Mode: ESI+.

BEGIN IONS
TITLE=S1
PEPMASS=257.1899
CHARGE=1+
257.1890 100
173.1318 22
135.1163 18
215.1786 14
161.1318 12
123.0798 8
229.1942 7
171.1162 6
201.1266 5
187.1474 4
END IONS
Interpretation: The ion is C18H25O+. tR 9.9 min.

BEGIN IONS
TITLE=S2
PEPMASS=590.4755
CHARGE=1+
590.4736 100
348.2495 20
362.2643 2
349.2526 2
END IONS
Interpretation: C34H65NNaO5+; most likely C34H65NO5 as [M+Na]+. No structure assigned. Class: Carboxylic acids and derivatives. tR 13.8 min.
Chance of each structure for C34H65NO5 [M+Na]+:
- CC(C)CCCCCCCCCCCC(=O)OC(CCCCCCCCCCCC(C)C)CC(=O)NCC(=O)O 0.30
- NAGly 15:0/17:0, CCCCCCCCCCCCCCC(=O)OC(CCCCCCCC)CCCCCCCC(=O)NCC(=O)O 0.19
- CCCCCCCCCCCCCCC(CC(=O)NCC(=O)O)OC(=O)CCCCCCCCCCCC(C)C 0.06
- none of these 0.45

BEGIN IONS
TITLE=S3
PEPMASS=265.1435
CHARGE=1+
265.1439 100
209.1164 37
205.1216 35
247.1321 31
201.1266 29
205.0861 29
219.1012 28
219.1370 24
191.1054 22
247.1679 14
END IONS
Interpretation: The ion is C15H21O4+. tR 16.0 min.

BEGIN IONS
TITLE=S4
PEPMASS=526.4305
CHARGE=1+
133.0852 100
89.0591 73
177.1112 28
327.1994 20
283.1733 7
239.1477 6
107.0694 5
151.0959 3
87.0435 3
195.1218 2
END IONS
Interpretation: C27H60NO8+; most likely C27H56O8 as [M+NH4]+. No structure assigned. Class: Organooxygen compounds. tR 10.4 min.
Chance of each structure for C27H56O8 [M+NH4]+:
- CCCCCCCCCCCCCOCCOCCOCCOCCOCCOCCOCCO 0.19
- CCCCCCCCCCCC(C)OCCOCCOCCOCCOCCOCCOCCO (in silico) 0.10
- none of these 0.71

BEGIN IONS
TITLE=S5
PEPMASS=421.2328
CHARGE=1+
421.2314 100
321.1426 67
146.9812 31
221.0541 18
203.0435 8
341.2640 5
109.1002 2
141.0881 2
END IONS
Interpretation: C18H39NaO7P+; most likely C18H39O7P as [M+Na]+. No structure assigned. Class: Organic phosphoric acids and derivatives. tR 9.6 min.
Chance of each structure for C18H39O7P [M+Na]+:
- Tri(butoxyethyl)phosphate, CCCCOCCOP(=O)(OCCOCCCC)OCCOCCCC 0.17
- none of these 0.83

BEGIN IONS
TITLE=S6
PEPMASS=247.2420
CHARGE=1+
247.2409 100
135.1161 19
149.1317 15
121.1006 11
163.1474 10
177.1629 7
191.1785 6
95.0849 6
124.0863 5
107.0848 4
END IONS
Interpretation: The ion is C18H31+. May be an in-source fragment. tR 10.6 min.

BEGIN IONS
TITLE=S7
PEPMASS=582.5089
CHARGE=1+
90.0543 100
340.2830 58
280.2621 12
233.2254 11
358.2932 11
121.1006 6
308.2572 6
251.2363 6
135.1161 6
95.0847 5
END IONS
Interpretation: The ion is C35H68NO5+. Class: Carboxylic acids and derivatives. tR 11.2 min.

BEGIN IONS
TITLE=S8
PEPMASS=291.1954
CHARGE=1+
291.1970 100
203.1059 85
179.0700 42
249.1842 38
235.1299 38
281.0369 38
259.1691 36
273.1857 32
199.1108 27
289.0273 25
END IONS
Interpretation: The ion is C18H27O3+. tR 10.0 min.

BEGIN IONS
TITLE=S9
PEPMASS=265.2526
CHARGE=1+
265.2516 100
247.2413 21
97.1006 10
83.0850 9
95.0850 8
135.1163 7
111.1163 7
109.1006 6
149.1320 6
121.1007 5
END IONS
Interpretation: The ion is C18H33O+. Class: Fatty Acyls. tR 10.6 min.

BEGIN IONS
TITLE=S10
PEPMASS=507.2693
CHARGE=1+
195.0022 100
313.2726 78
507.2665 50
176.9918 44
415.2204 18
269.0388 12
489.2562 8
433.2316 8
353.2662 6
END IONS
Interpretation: [M+Na]+ of LPG 16:0, C22H45O9P. tR 10.2 min.

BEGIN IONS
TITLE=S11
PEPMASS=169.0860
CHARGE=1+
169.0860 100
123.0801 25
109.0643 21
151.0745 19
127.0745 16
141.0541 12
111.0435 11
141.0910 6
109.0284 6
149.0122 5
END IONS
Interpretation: C9H13O3+; most likely C9H12O3 as [M+H]+. No structure assigned. tR 15.0 min.
Chance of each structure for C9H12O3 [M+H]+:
- 3-methyl-2-(3-oxobutyl)-2H-furan-5-one, CC(=O)CCC1OC(=O)C=C1C 0.11
- 3,5-dimethyl-5-(2-oxopropyl)furan-2-one, CC(=O)CC1(C)C=C(C)C(=O)O1 0.04
- 8-oxaspiro[4.5]decane-7,9-dione, O=C1CC2(CCCC2)CC(=O)O1 0.03
- none of these 0.82

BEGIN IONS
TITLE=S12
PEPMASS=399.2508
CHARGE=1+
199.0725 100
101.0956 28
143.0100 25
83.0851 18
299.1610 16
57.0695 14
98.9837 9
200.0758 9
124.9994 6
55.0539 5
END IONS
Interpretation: Neutral formula C18H39O7P ([M+H]+); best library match Tri(butoxyethyl)phosphate, SMILES CCCCOCCOP(=O)(OCCOCCCC)OCCOCCCC. Belongs to Organic phosphoric acids and derivatives. tR 9.6 min.

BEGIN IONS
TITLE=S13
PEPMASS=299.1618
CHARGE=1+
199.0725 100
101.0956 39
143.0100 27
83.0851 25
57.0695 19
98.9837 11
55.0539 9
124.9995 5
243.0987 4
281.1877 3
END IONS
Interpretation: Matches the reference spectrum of Bis(2-butoxyethyl) hydrogen phosphate. Formula C12H27O6P, ion [M+H]+, structure CCCCOCCOP(=O)(O)OCCOCCCC. May be an in-source fragment of S12. tR 9.6 min.

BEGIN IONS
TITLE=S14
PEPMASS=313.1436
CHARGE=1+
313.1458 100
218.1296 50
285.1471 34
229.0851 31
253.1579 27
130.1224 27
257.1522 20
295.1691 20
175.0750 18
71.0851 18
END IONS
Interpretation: The ion is C19H21O4+. tR 9.7 min.

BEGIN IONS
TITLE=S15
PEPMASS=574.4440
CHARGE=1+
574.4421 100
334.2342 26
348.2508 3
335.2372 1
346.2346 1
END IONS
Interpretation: C33H61NNaO5+; most likely C33H61NO5 as [M+Na]+. No structure assigned. Class: Carboxylic acids and derivatives. tR 12.6 min.
Chance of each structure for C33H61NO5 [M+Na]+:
- CC(C)CCCCCCCC=CCCC(=O)OC(CCCCCCCCCCC(C)C)CC(=O)NCC(=O)O 0.24
- 2-[8-[(Z)-pentadec-9-enoyl]oxyhexadecanoylamino]acetic acid, CCCCCC=CCCCCCCCC(=O)OC(CCCCCCCC)CCCCCCC(=O)NCC(=O)O 0.13
- none of these 0.63

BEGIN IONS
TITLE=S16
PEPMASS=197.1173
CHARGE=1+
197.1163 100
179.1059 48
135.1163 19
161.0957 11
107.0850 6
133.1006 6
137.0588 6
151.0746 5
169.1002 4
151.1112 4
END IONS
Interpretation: The ion is C11H17O3+. tR 15.1 min.

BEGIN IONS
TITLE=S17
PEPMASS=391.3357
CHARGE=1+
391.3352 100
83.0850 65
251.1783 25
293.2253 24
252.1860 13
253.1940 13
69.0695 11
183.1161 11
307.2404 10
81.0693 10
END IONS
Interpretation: The ion is C29H43+. Class: Steroids and steroid derivatives. tR 11.4 min.
Chance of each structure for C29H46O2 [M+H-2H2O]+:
- CCC(C=CC(C)C1CC=C2C3=C(CCC21C)C1(C)CCC(O)CC1(O)CC3)C(C)C 0.10
- none of these 0.90

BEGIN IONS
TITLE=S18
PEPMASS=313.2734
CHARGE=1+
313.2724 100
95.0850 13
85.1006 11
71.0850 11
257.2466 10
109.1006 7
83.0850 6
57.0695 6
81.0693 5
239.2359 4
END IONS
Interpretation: The ion is C19H37O3+. Class: Glycerolipids. tR 9.9 min.

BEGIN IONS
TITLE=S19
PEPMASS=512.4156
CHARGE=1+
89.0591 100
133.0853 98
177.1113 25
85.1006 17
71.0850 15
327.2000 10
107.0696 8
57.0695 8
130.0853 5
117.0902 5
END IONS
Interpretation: The ion is C26H58NO8+. Class: Organooxygen compounds. tR 11.0 min.

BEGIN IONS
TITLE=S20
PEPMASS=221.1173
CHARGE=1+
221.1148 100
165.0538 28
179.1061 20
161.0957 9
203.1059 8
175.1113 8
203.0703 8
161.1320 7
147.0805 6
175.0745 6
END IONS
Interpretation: The ion is C13H17O3+. tR 16.0 min.

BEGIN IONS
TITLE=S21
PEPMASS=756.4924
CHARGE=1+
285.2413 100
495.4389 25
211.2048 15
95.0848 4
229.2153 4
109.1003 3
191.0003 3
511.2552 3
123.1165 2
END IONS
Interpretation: SQDG 14:0_14:0, C37H70O12S, [M+NH4]+; sulfoquinovosyldiacylglycerol by its class-specific fragments. The spectrum gives chain length, not branching or attachment site. tR 12.3 min.

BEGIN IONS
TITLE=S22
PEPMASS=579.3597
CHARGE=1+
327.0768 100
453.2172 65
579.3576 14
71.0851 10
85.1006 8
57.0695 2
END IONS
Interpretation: C36H52O4P+; most likely C36H51O4P as [M+H]+. No structure assigned. Class: Organic phosphoric acids and derivatives. tR 12.7 min.
Chance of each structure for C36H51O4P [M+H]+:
- bis(4-nonylphenyl) phenyl phosphate, CCCCCCCCCc1ccc(OP(=O)(Oc2ccccc2)Oc2ccc(CCCCCCCCC)cc2)cc1 0.05
- bis(2-nonylphenyl) phenyl phosphate, CCCCCCCCCc1ccccc1OP(=O)(Oc1ccccc1)Oc1ccccc1CCCCCCCCC 0.05
- none of these 0.90

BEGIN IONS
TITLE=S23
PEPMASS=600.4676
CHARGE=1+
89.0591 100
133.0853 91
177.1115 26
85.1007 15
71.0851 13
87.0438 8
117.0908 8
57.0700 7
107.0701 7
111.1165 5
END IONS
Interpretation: Formula C30H62O10, ion [M+NH4]+. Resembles Polidocanol (CCCCCCCCCCCCOCCOCCOCCOCCOCCOCCOCCOCCOCCO) but not peak for peak; possibly an isomer. Chain, branch and double-bond positions are not determined. Compound class: Organic oxygen compounds > Organooxygen compounds. tR 11.0 min.

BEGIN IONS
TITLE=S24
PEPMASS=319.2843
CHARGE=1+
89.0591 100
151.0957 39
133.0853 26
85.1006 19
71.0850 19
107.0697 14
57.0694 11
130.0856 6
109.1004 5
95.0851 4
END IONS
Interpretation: Putatively Triethylene Glycol Monododecyl Ether (C18H38O4, [M+H]+): CCCCCCCCCCCCOCCOCCOCCO The spectrum does not place double bonds or branches. tR 10.2 min.

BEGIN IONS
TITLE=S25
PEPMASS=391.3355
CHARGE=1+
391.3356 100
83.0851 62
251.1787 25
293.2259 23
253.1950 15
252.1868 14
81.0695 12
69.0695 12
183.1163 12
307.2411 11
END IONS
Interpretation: The ion is C29H43+. Class: Steroids and steroid derivatives. tR 10.9 min.
Chance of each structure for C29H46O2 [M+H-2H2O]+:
- CCC(C=CC(C)C1CC=C2C3=C(CCC21C)C1(C)CCC(O)CC1(O)CC3)C(C)C 0.10
- none of these 0.90

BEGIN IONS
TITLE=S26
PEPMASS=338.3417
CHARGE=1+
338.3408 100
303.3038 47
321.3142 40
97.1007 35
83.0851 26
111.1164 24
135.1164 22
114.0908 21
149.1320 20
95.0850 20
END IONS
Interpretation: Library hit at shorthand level: FA 22:1 amide | C22H43NO | [M+H]+. Belongs to fatty acid amide. tR 11.5 min.

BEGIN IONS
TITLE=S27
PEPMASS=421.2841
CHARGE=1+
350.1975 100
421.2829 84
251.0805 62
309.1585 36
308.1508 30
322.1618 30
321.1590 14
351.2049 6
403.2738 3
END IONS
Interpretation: C27H37N2O2+; most likely C27H36N2O2 as [M+H]+. No structure assigned. Class: Anthracenes. tR 11.8 min.
Chance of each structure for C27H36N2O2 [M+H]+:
- CCCCCCCCNc1ccc(NCCCCC)c2c1C(=O)c1ccccc1C2=O (in silico) 0.14
- 1-(2-ethylhexylamino)-4-(pentylamino)anthracene-9,10-dione, CCCCCNc1ccc(NCC(CC)CCCC)c2c1C(=O)c1ccccc1C2=O 0.06
- CCCCC(CC)CNc1ccc(NCCC(C)C)c2c1C(=O)c1ccccc1C2=O 0.04
- none of these 0.76

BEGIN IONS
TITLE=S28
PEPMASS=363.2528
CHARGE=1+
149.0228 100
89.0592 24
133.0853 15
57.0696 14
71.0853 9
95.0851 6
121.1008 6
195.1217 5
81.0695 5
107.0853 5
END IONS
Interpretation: C22H35O4+; most likely C22H34O4 as [M+H]+. No structure assigned. Class: Benzene and substituted derivatives. tR 10.9 min.
Chance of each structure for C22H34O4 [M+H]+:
- Diisoheptyl phthalate, CC(C)CCCCOC(=O)c1ccccc1C(=O)OCCCCC(C)C 0.20
- Diheptyl phthalate, CCCCCCCOC(=O)c1ccccc1C(=O)OCCCCCCC 0.20
- bis(2,4-dimethylpentan-3-yl) benzene-1,2-dicarboxylate, CC(C)C(OC(=O)c1ccccc1C(=O)OC(C(C)C)C(C)C)C(C)C 0.05
- none of these 0.55

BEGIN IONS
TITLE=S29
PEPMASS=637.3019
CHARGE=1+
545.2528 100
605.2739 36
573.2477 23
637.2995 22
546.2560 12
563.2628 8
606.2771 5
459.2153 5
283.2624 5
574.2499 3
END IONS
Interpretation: C37H41N4O6+; most likely C37H40N4O6 as [M+H]+. No structure assigned. Class: Tetrapyrroles and derivatives. tR 11.1 min.
Chance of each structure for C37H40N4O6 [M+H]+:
- C=Cc1c(C)c2cc3[nH]c(cc4nc(c(CC(=O)OC)c5nc(cc1[nH]2)C(C)=C5C(=O)OC)C(CCC(=O)OC)C4C)c(C)c3C=C 0.33
- C=Cc1cc2cc3[nH]c(cc4nc(cc5nc(cc1[nH]2)C(C)=C5CCC(=O)OC)C(CCC(=O)OC)=C4C)c(C)c3CCC(=O)OC 0.03
- none of these 0.64

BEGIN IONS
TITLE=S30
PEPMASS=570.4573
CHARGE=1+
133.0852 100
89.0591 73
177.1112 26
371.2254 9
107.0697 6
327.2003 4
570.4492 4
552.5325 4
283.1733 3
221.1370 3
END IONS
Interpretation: C29H64NO9+; most likely C29H60O9 as [M+NH4]+. No structure assigned. Class: Organooxygen compounds. tR 10.3 min.
Chance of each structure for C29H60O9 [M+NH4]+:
- CCCCCCCCCCCC(C)OCCOCCOCCOCCOCCOCCOCCOCCO 0.26
- CCCCCCCCCCCCCOCCOCCOCCOCCOCCOCCOCCOCCO 0.14
- CCCCCCCCCCC(CC)OCCOCCOCCOCCOCCOCCOCCOCCO (in silico) 0.04
- CCCCCCC(CCCCCC)OCCOCCOCCOCCOCCOCCOCCOCCO (in silico) 0.03
- none of these 0.53

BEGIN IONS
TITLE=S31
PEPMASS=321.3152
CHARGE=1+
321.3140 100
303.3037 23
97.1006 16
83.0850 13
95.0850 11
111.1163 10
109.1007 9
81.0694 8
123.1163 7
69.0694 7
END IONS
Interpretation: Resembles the [M+H-H2O]+ spectrum of FA 18:1 (m/z 265.2526); the precursor differs by +C4H8. That gives C22H41O+. Reads as C4H8 more (longer chain). Co-elutes with S26, which gives this ion as a fragment: possibly formed in the source. tR 11.5 min.

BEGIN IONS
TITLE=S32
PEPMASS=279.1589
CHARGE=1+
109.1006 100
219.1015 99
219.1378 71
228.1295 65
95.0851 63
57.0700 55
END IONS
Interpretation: The ion is C16H23O4+. tR 11.2 min.
Chance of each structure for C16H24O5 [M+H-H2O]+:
- Talaperoxide A, CC(=O)OC1CCC23CC1OOC2(C)C(=O)CCC3(C)C 0.20
- none of these 0.80

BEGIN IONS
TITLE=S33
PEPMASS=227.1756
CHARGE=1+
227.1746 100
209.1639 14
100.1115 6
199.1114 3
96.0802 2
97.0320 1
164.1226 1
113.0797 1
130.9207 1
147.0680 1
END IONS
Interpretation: The ion is C12H23N2O2+. tR 15.2 min.

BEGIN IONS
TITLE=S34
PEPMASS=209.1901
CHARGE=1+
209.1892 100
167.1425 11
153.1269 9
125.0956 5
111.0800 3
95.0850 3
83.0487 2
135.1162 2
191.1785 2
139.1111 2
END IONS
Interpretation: The ion is C14H25O+. Class: Organooxygen compounds. tR 9.5 min.

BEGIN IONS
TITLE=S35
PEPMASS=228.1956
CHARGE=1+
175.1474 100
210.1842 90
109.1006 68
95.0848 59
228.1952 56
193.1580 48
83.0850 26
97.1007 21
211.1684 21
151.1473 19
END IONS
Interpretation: The ion is C13H26NO2+. Class: Fatty Acyls. tR 10.7 min.

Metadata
Source given for the study: environmental samples
Mass spectrometer: LTQ Orbitrap Elite
Sample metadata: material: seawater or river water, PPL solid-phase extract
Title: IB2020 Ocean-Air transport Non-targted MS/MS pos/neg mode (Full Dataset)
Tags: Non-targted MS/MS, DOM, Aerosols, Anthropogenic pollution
